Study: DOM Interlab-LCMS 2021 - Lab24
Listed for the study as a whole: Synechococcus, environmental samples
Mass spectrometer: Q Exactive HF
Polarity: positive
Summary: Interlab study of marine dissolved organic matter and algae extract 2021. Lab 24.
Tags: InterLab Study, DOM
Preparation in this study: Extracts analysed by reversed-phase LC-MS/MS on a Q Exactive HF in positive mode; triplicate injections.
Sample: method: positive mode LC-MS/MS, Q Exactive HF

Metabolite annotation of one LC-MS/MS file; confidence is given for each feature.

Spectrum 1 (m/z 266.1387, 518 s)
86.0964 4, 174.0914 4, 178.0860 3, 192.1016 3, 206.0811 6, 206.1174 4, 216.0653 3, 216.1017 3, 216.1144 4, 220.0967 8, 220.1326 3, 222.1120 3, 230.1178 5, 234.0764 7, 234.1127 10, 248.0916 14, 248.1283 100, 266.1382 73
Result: Ion formula C14H20NO4+; adduct and structure open.
Peak formulas, by exact mass: 266.1382 C14H20NO4+ precursor; 248.1283 C14H18NO3+; 234.1127 C13H16NO3+; 230.1178 C14H16NO2+; 220.0967 C12H14NO3+; 206.0811 C11H12NO3+; 86.0964 C5H12N+

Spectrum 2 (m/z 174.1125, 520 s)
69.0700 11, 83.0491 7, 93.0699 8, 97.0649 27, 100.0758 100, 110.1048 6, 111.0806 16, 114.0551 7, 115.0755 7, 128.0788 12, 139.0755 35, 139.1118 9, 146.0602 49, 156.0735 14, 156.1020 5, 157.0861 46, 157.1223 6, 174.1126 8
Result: Ion formula C8H16NO3+; adduct and structure open.
Peak formulas, by exact mass: 174.1126 C8H16NO3+ precursor; 157.0861 C8H13O3+; 156.1020 C8H14NO2+; 139.0755 C8H11O2+; 115.0755 C6H11O2+; 111.0806 C7H11O+; 97.0649 C6H9O+; 93.0699 C7H9+; 83.0491 C5H7O+; 69.0700 C5H9+

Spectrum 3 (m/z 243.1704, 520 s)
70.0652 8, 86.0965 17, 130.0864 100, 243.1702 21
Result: Likely formula C12H22N2O3 ([M+H]+, ion C12H23N2O3+). Class: Carboxylic acids and derivatives.
Peak formulas, by exact mass: 243.1702 C12H23N2O3+ precursor; 130.0864 C6H12NO2+; 86.0965 C5H12N+; 70.0652 C4H8N+

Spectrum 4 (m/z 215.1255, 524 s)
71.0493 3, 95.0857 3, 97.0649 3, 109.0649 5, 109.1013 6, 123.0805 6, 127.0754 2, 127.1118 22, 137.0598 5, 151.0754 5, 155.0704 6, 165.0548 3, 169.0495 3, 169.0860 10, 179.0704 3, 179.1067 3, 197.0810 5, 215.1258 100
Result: Likely formula C9H20O4 ([M+Na]+, ion C9H20NaO4+). This ion alone may not settle the call.
Peak formulas, by exact mass: 215.1258 C9H20NaO4+ precursor; 127.1118 C8H15O+; 127.0754 C7H11O2+; 123.0805 C8H11O+; 109.1013 C8H13+; 109.0649 C7H9O+; 97.0649 C6H9O+; 95.0857 C7H11+; 71.0493 C4H7O+

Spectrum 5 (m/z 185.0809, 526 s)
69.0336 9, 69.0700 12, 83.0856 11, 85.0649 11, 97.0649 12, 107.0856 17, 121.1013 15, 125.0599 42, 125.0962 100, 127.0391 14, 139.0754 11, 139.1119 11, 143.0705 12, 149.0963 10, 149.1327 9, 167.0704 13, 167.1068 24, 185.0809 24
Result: Ion formula C9H13O4+; adduct and structure open.
Peak formulas, by exact mass: 185.0809 C9H13O4+ precursor; 167.0704 C9H11O3+; 143.0705 C7H11O3+; 139.0754 C8H11O2+; 127.0391 C6H7O3+; 125.0599 C7H9O2+; 107.0856 C8H11+; 97.0649 C6H9O+; 85.0649 C5H9O+; 83.0856 C6H11+; 69.0700 C5H9+; 69.0336 C4H5O+

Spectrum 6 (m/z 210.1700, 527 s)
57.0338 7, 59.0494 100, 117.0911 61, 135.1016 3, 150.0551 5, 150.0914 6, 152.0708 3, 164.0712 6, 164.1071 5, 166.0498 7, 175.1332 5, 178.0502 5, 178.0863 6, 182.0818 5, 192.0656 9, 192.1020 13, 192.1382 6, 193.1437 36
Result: Likely formula C9H20O4 ([M+NH4]+, ion C9H24NO4+). Class: Organooxygen compounds.
Peak formulas, by exact mass: 193.1437 C9H21O4+; 175.1332 C9H19O3+; 117.0911 C6H13O2+; 59.0494 C3H7O+; 57.0338 C3H5O+

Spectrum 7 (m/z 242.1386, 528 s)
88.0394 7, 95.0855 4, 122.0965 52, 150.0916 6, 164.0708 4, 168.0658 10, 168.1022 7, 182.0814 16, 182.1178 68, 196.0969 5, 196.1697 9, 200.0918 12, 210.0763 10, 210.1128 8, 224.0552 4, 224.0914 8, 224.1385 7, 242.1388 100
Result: Likely formula C12H19NO4 ([M+H]+, ion C12H20NO4+).
Peak formulas, by exact mass: 242.1388 C12H20NO4+ precursor; 210.1128 C11H16NO3+; 200.0918 C9H14NO4+; 196.0969 C10H14NO3+; 182.1178 C10H16NO2+; 182.0814 C9H12NO3+; 168.1022 C9H14NO2+; 168.0658 C8H10NO3+; 164.0708 C9H10NO2+; 150.0916 C9H12NO+; 122.0965 C8H12N+; 95.0855 C7H11+; 88.0394 C3H6NO2+

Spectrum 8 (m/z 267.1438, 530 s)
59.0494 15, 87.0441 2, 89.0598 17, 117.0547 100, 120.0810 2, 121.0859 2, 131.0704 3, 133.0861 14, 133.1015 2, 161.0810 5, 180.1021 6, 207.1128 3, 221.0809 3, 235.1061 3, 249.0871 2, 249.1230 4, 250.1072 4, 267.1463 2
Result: Likely formula C11H22O7 ([M+H]+, ion C11H23O7+).
Candidates for C11H22O7 [M+H]+, with the chance of each: COC(=O)COCCOCCOCCOCCO, p=0.22; none of these, p=0.78
Peak formulas, by exact mass: 267.1463 C11H23O7+ precursor; 161.0810 C7H13O4+; 133.0861 C6H13O3+; 117.0547 C5H9O3+; 89.0598 C4H9O2+; 59.0494 C3H7O+
